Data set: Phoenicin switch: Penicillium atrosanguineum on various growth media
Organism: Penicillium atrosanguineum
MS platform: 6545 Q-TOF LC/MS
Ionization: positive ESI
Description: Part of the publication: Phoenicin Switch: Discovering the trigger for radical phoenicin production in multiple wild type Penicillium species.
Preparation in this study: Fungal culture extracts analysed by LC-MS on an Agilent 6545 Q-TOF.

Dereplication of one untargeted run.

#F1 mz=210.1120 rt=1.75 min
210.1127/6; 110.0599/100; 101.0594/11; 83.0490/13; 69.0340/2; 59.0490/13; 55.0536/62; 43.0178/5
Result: Composition C11H16NO3+; not identified further.
Candidates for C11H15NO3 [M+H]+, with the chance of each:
- 5-(4-methyl-2-oxo-1-pyridinyl)pentanoic acid, Cc1ccn(CCCCC(=O)O)c(=O)c1 (6%)
- 5-(3-methyl-2-oxo-1-pyridinyl)pentanoic acid, Cc1cccn(CCCCC(=O)O)c1=O (4%)
- other (90%)
Assigned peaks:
- 210.1127 = precursor
- 110.0599 = C6H8NO+ loss of C5H8O2
- 101.0594 = C5H9O2+ loss of C6H7NO
- 83.0490 = C5H7O+ loss of C6H9NO2
- 59.0490 = C3H7O+ loss of C8H9NO2
- 55.0536 = C4H7+ loss of C7H9NO3
- 43.0178 = C2H3O+ loss of C9H13NO2

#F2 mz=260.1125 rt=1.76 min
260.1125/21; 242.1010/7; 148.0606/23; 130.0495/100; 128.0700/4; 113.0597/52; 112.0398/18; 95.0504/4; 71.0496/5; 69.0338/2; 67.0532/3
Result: C11H18NO6+; most likely C11H17NO6 as [M+H]+. No structure assigned.
Assigned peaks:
- 260.1125 = precursor
- 242.1010 = C11H16NO5+ loss of H2O
- 148.0606 = C5H10NO4+ loss of C6H8O2
- 130.0495 = C5H8NO3+ loss of C6H10O3
- 113.0597 = C6H9O2+ loss of C5H9NO4
- 112.0398 = C5H6NO2+ loss of C6H12O4
- 71.0496 = C4H7O+ loss of C7H11NO5

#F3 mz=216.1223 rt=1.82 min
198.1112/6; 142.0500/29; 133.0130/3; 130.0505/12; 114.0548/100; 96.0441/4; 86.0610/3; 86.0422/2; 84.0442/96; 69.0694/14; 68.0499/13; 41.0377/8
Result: Composition C10H18NO4+; not identified further. Likely class: Carboxylic acids and derivatives.
Assigned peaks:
- 198.1112 = C10H16NO3+ loss of H2O
- 142.0500 = C6H8NO3+ loss of C4H10O
- 130.0505 = C5H8NO3+ loss of C5H10O
- 114.0548 = C5H8NO2+ loss of C5H10O2
- 84.0442 = C4H6NO+ loss of C6H12O3
- 69.0694 = C5H9+ loss of C5H9NO4
- 68.0499 = C4H6N+ loss of C6H12O4
- 41.0377 = C3H5+ loss of C7H13NO4
